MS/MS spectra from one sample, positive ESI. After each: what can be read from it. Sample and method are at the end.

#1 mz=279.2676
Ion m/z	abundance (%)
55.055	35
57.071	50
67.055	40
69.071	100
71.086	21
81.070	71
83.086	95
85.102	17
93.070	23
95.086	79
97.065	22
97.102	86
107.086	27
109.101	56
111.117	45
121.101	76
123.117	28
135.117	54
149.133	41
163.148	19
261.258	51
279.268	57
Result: Fragment formulas: 97.102 C7H13+, 95.086 C7H11+, 83.086 C6H11+, 69.071 C5H9+. Composition C19H35O+; not identified further. (p = 1.00). Elutes at 20.7 min.

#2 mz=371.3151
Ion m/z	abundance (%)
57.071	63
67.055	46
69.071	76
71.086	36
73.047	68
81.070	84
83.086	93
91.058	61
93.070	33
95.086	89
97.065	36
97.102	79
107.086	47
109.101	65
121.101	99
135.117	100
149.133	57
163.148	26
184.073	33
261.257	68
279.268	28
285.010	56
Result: Fragment formulas: 135.117 C10H15+, 121.101 C9H13+, 97.102 C7H13+, 95.086 C7H11+, 83.086 C6H11+, 81.070 C6H9+. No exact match. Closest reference: MG 18:1 ([M+H]+ 357.2999), shifted by +14.0157 (+CH2). Likely C22H42O4, observed as [M+H]+. Probably one more CH2 (methylated form or homolog); the site is not known. The formula is firmer than the structure. Elutes at 20.7 min.

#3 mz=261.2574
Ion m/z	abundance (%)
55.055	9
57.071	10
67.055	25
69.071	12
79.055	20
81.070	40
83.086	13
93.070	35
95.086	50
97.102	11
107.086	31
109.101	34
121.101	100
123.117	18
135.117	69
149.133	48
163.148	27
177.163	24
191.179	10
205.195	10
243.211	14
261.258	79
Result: Fragments: 135.117 C10H15+, 121.101 C9H13+. Composition C19H33+; not identified further. (p = 1.00) Co-elutes with scan 1, which gives this ion as a fragment: possibly formed in the source. Elutes at 20.7 min.

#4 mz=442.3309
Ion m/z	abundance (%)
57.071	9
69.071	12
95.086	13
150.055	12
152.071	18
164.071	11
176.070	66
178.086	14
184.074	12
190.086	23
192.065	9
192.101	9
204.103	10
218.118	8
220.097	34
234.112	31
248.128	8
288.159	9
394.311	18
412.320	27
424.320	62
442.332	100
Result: Fragment formulas: 220.097 C12H14NO3+, 176.070 C10H10NO2+. Composition C28H44NO3+; not identified further. (p = 0.97). Elutes at 20.8 min.

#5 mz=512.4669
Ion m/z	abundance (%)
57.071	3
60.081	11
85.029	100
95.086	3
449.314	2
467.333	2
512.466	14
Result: Assigned ions: 85.029 C4H5O2+, 60.081 C3H10N+. acylcarnitine; CAR 24:0; C31H61NO4; [M+H]+. Elutes at 20.8 min.

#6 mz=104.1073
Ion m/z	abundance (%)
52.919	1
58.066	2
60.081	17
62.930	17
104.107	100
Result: Main product ions: 60.081 C3H10N+, 58.066 C3H8N+. C5H14NO, seen as [M]+; assigned to Choline, C[N+](C)(C)CCO. (p = 0.92). Elutes at 20.9 min.
Chance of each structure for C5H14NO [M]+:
  Choline, C[N+](C)(C)CCO (0.92)
  not listed (0.08)

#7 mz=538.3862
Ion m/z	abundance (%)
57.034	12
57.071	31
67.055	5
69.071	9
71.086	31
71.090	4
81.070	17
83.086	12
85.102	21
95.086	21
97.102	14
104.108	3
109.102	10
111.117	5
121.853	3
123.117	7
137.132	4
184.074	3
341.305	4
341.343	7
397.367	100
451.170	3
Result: Fragments: 85.102 C6H13+, 71.086 C5H11+, 57.071 C4H9+. LPE 22:0, C27H56NO7P, [M+H]+; lysophosphatidylethanolamine by its class-specific fragments. Elutes at 20.9 min.

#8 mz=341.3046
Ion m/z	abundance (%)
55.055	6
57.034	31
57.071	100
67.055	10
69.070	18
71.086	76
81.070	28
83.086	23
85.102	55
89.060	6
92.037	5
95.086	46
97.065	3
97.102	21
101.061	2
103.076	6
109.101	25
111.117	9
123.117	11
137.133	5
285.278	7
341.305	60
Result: [M+H-H2O]+ of MG 18:0, C21H42O4. (p = 0.92). Elutes at 21.0 min.

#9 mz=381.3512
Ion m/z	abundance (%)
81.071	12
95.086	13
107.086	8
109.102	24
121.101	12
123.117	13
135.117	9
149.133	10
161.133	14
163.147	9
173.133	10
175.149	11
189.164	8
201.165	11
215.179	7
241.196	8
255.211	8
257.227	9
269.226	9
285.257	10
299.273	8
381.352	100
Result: Fragment formulas: 161.133 C12H17+, 123.117 C9H15+, 121.101 C9H13+, 109.102 C8H13+, 95.086 C7H11+, 81.071 C6H9+. Composition C28H45+; not identified further. (p = 0.98). Elutes at 21.0 min.

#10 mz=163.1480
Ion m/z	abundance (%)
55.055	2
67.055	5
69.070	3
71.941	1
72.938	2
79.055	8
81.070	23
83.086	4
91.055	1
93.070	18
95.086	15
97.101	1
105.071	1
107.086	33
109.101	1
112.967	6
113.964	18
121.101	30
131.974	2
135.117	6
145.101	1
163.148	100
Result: Fragment formulas: 121.101 C9H13+, 107.086 C8H11+, 81.070 C6H9+. Composition C12H19+; not identified further. (p = 0.99). Elutes at 21.0 min.

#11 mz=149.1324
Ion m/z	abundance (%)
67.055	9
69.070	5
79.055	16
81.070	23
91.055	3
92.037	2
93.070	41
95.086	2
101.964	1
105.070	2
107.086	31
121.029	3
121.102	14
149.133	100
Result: Main product ions: 107.086 C8H11+, 93.070 C7H9+, 81.070 C6H9+, 79.055 C6H7+. Composition C11H17+; not identified further. (p = 1.00). Elutes at 21.1 min.

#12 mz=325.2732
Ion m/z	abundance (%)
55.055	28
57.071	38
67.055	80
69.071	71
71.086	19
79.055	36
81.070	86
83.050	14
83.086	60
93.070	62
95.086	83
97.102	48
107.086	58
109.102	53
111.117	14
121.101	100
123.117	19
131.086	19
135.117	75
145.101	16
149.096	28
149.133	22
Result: Assigned ions: 135.117 C10H15+, 121.101 C9H13+, 95.086 C7H11+, 81.070 C6H9+, 69.071 C5H9+, 67.055 C5H7+. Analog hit: FA 20:3;O2 | [M+H]+ | delta -13.9793 | +H2 -O. Ion C20H37O3+, neutral C20H36O3. Probably a carbonyl reduced to CH2; the site is not known. The formula is firmer than the structure. Elutes at 21.1 min.

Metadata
Organism: Caenorhabditis elegans
Mass spectrometer: Q Exactive HF
Study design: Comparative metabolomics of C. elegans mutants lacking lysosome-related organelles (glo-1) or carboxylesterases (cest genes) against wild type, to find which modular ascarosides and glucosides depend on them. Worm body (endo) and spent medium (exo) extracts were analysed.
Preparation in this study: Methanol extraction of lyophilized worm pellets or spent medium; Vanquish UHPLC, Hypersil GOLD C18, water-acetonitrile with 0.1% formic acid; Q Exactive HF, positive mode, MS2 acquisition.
Material: worm body (endo-metabolome)
Method: MS2 acquisition: top5
Genotype: wild type (N2)
Project: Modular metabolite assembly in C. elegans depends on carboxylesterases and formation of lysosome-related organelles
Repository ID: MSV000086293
